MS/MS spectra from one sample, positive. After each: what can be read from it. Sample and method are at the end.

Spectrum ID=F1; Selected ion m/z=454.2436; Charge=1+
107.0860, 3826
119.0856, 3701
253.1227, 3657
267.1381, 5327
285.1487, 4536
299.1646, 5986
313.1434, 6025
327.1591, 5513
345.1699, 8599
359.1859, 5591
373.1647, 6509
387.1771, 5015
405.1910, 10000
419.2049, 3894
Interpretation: Ion C23H36NO8+, likely [M+NH4]+ of C23H32O8; structure open. Confidence 0.97. Elutes at 9.7 min.
Peaks: 107.0860: C8H11+; 119.0856: C9H11+; 327.1591: C20H23O4+; 345.1699: C20H25O5+; 359.1859: C21H27O5+; 373.1647: C21H25O6+; 405.1910: C22H29O7+

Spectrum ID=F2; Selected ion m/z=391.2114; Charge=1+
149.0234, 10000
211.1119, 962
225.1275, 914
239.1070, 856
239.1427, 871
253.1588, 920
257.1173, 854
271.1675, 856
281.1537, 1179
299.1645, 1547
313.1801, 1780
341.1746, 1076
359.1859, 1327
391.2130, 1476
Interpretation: Composition C22H31O6+; not identified further. Confidence 1.00. Elutes at 9.7 min.
Peaks: 149.0234: C8H5O3+; 211.1119: C15H15O+; 225.1275: C16H17O+; 253.1588: C18H21O+; 257.1173: C16H17O3+; 281.1537: C19H21O2+; 299.1645: C19H23O3+; 313.1801: C20H25O3+; 341.1746: C21H25O4+; 359.1859: C21H27O5+; 391.2130: precursor

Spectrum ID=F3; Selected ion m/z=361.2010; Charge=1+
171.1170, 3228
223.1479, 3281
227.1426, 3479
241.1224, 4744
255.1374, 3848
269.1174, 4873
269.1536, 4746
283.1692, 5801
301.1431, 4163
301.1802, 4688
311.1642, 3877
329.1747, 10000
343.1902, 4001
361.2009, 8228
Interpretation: Composition C21H29O5+; not identified further. Confidence 1.00. Elutes at 9.8 min.
Peaks: 171.1170: C13H15+; 223.1479: C17H19+; 241.1224: C16H17O2+; 269.1536: C18H21O2+; 283.1692: C19H23O2+; 301.1802: C19H25O3+; 311.1642: C20H23O3+; 329.1747: C20H25O4+; 343.1902: C21H27O4+; 361.2009: precursor

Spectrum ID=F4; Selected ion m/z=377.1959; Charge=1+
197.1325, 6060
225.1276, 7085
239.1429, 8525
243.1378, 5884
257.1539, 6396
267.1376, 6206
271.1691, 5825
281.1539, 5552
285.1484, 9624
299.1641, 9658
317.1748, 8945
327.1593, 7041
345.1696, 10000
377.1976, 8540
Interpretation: Composition C21H29O6+; not identified further. Confidence 1.00. Elutes at 9.7 min.
Peaks: 197.1325: C15H17+; 225.1276: C16H17O+; 239.1429: C17H19O+; 243.1378: C16H19O2+; 257.1539: C17H21O2+; 271.1691: C18H23O2+; 281.1539: C19H21O2+; 285.1484: C18H21O3+; 299.1641: C19H23O3+; 317.1748: C19H25O4+; 327.1593: C20H23O4+; 345.1696: C20H25O5+; 377.1976: precursor

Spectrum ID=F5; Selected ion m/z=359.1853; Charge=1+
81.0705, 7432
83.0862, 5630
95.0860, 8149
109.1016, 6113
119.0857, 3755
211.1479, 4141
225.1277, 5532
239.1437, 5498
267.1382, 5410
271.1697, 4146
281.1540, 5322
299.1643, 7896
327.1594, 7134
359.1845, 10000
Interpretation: Composition C21H27O5+; not identified further. Confidence 1.00. Elutes at 9.9 min.
Peaks: 81.0705: C6H9+; 83.0862: C6H11+; 95.0860: C7H11+; 109.1016: C8H13+; 119.0857: C9H11+; 211.1479: C16H19+; 225.1277: C16H17O+; 239.1437: C17H19O+; 267.1382: C18H19O2+; 271.1697: C18H23O2+; 281.1540: C19H21O2+; 299.1643: C19H23O3+; 327.1594: C20H23O4+; 359.1845: precursor

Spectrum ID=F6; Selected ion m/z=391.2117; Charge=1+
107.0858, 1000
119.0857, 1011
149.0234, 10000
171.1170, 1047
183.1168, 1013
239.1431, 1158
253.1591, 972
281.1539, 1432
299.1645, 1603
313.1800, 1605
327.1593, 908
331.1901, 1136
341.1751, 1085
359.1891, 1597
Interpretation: Composition C22H31O6+; not identified further. Confidence 1.00. Elutes at 10.0 min.
Peaks: 107.0858: C8H11+; 119.0857: C9H11+; 149.0234: C8H5O3+; 171.1170: C13H15+; 183.1168: C14H15+; 239.1431: C17H19O+; 253.1591: C18H21O+; 281.1539: C19H21O2+; 299.1645: C19H23O3+; 313.1800: C20H25O3+; 327.1593: C20H23O4+; 331.1901: C20H27O4+; 341.1751: C21H25O4+

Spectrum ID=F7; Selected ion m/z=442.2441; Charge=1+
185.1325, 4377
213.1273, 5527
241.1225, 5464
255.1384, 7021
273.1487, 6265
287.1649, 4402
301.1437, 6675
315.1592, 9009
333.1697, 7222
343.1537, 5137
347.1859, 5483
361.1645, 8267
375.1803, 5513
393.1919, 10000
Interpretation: Ion C22H36NO8+, likely [M+NH4]+ of C22H32O8; structure open. Confidence 0.98. Elutes at 9.8 min.
Peaks: 185.1325: C14H17+; 213.1273: C15H17O+; 241.1225: C16H17O2+; 315.1592: C19H23O4+; 333.1697: C19H25O5+; 343.1537: C20H23O5+; 347.1859: C20H27O5+; 361.1645: C20H25O6+; 375.1803: C21H27O6+; 393.1919: C21H29O7+

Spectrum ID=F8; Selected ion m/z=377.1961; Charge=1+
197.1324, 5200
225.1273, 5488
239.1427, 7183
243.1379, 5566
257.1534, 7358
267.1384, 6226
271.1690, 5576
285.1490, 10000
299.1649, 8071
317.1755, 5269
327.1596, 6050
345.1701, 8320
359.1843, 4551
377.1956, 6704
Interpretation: Composition C21H29O6+; not identified further. Confidence 1.00. Elutes at 9.8 min.
Peaks: 197.1324: C15H17+; 225.1273: C16H17O+; 243.1379: C16H19O2+; 257.1534: C17H21O2+; 267.1384: C18H19O2+; 271.1690: C18H23O2+; 285.1490: C18H21O3+; 299.1649: C19H23O3+; 317.1755: C19H25O4+; 327.1596: C20H23O4+; 345.1701: C20H25O5+; 377.1956: precursor

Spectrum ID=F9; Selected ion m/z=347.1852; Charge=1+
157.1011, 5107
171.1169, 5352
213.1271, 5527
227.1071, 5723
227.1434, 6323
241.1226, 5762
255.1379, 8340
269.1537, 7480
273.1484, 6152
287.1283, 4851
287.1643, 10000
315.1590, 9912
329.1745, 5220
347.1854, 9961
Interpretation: Composition C20H27O5+; not identified further. Confidence 1.00. Elutes at 9.8 min.
Peaks: 157.1011: C12H13+; 171.1169: C13H15+; 213.1271: C15H17O+; 227.1071: C15H15O2+; 227.1434: C16H19O+; 241.1226: C16H17O2+; 255.1379: C17H19O2+; 269.1537: C18H21O2+; 273.1484: C17H21O3+; 287.1283: C17H19O4+; 287.1643: C18H23O3+; 315.1590: C19H23O4+; 329.1745: C20H25O4+; 347.1854: precursor

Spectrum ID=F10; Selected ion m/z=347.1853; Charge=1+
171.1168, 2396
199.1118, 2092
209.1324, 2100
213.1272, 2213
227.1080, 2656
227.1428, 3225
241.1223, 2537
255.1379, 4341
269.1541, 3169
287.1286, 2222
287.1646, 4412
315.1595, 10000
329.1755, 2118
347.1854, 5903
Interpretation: Composition C20H27O5+; not identified further. Confidence 1.00. Elutes at 9.7 min.
Peaks: 171.1168: C13H15+; 199.1118: C14H15O+; 209.1324: C16H17+; 213.1272: C15H17O+; 227.1080: C15H15O2+; 227.1428: C16H19O+; 241.1223: C16H17O2+; 255.1379: C17H19O2+; 269.1541: C18H21O2+; 287.1286: C17H19O4+; 287.1646: C18H23O3+; 315.1595: C19H23O4+; 329.1755: C20H25O4+; 347.1854: precursor

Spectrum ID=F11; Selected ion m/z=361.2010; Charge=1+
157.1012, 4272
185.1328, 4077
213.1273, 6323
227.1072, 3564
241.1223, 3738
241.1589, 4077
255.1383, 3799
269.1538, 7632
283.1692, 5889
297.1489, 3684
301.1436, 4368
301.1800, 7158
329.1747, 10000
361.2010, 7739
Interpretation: Composition C21H29O5+; not identified further. Confidence 0.99. Elutes at 10.1 min.
Peaks: 157.1012: C12H13+; 185.1328: C14H17+; 213.1273: C15H17O+; 227.1072: C15H15O2+; 241.1223: C16H17O2+; 241.1589: C17H21O+; 255.1383: C17H19O2+; 269.1538: C18H21O2+; 283.1692: C19H23O2+; 297.1489: C19H21O3+; 301.1436: C18H21O4+; 301.1800: C19H25O3+; 329.1747: C20H25O4+; 361.2010: precursor

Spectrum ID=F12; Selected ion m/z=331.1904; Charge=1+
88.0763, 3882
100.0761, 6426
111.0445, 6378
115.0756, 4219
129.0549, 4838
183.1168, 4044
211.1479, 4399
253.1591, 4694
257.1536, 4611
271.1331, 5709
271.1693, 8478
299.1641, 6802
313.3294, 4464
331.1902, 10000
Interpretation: Composition C20H27O4+; not identified further. Confidence 1.00. Elutes at 10.1 min.
Peaks: 111.0445: C6H7O2+; 115.0756: C6H11O2+; 129.0549: C6H9O3+; 183.1168: C14H15+; 211.1479: C16H19+; 253.1591: C18H21O+; 257.1536: C17H21O2+; 271.1331: C17H19O3+; 271.1693: C18H23O2+; 299.1641: C19H23O3+; 331.1902: precursor

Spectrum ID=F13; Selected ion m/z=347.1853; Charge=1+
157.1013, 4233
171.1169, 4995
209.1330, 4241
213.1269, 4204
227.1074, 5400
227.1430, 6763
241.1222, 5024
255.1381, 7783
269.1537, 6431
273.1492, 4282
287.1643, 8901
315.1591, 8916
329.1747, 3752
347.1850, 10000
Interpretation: Composition C20H27O5+; not identified further. Confidence 1.00. Elutes at 9.9 min.
Peaks: 157.1013: C12H13+; 171.1169: C13H15+; 209.1330: C16H17+; 227.1074: C15H15O2+; 227.1430: C16H19O+; 241.1222: C16H17O2+; 255.1381: C17H19O2+; 269.1537: C18H21O2+; 273.1492: C17H21O3+; 287.1643: C18H23O3+; 315.1591: C19H23O4+; 329.1747: C20H25O4+; 347.1850: precursor

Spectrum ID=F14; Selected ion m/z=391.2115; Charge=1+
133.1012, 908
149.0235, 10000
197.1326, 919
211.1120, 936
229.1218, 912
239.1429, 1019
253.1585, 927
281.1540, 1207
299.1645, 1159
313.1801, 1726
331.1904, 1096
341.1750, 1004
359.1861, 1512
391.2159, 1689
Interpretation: Composition C22H31O6+; not identified further. Confidence 1.00. Elutes at 9.9 min.
Peaks: 133.1012: C10H13+; 149.0235: C8H5O3+; 197.1326: C15H17+; 211.1120: C15H15O+; 239.1429: C17H19O+; 253.1585: C18H21O+; 281.1540: C19H21O2+; 299.1645: C19H23O3+; 313.1801: C20H25O3+; 331.1904: C20H27O4+; 341.1750: C21H25O4+; 359.1861: C21H27O5+; 391.2159: precursor

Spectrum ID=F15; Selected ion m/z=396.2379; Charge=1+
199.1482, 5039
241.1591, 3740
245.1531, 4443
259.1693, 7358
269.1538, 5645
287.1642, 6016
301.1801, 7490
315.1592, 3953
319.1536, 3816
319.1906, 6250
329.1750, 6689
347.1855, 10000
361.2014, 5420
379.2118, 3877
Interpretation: Ion C21H34NO6+, likely [M+NH4]+ of C21H30O6; structure open. Confidence 0.97. Elutes at 9.9 min.
Peaks: 199.1482: C15H19+; 259.1693: C17H23O2+; 269.1538: C18H21O2+; 287.1642: C18H23O3+; 301.1801: C19H25O3+; 315.1592: C19H23O4+; 319.1906: C19H27O4+; 329.1750: C20H25O4+; 347.1855: C20H27O5+; 361.2014: C21H29O5+; 379.2118: C21H31O6+

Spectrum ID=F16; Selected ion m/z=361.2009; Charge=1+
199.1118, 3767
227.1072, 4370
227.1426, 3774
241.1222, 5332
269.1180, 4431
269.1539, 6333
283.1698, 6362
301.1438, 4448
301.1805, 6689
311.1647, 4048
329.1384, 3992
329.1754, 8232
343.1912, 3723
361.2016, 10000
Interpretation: Composition C21H29O5+; not identified further. Confidence 0.99. Elutes at 9.9 min.
Peaks: 199.1118: C14H15O+; 227.1072: C15H15O2+; 241.1222: C16H17O2+; 269.1539: C18H21O2+; 283.1698: C19H23O2+; 301.1438: C18H21O4+; 301.1805: C19H25O3+; 311.1647: C20H23O3+; 329.1754: C20H25O4+; 343.1912: C21H27O4+; 361.2016: precursor

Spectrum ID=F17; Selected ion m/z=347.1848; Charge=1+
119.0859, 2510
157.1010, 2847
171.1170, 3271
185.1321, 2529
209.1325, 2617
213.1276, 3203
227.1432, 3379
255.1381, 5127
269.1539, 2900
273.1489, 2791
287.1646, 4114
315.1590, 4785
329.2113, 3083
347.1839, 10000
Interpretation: Unassigned. Elutes at 10.1 min.

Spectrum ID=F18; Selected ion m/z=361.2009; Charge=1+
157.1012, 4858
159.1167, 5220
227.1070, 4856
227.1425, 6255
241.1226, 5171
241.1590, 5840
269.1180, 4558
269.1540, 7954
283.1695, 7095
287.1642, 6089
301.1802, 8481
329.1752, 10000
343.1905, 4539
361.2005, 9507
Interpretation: Composition C21H29O5+; not identified further. Confidence 1.00. Elutes at 10.0 min.
Peaks: 157.1012: C12H13+; 159.1167: C12H15+; 227.1070: C15H15O2+; 241.1226: C16H17O2+; 241.1590: C17H21O+; 269.1540: C18H21O2+; 283.1695: C19H23O2+; 287.1642: C18H23O3+; 301.1802: C19H25O3+; 329.1752: C20H25O4+; 343.1905: C21H27O4+; 361.2005: precursor

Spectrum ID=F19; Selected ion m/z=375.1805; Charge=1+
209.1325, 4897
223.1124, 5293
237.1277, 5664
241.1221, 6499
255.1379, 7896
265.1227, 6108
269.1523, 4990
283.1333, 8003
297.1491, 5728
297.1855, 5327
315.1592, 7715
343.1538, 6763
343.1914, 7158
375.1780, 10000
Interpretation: No confident match or formula. Elutes at 9.9 min.

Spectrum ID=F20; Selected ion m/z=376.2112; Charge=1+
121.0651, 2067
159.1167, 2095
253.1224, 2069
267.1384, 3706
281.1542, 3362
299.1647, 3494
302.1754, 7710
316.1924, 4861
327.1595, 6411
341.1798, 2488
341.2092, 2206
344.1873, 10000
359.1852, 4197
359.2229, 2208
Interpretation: No annotation. Elutes at 10.0 min.

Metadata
Source given for the study: environmental samples
Instrument: Q Exactive
Preparation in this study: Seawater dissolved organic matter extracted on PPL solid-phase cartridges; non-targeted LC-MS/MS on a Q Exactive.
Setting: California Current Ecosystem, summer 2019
Extract: PPL solid-phase extraction
Material: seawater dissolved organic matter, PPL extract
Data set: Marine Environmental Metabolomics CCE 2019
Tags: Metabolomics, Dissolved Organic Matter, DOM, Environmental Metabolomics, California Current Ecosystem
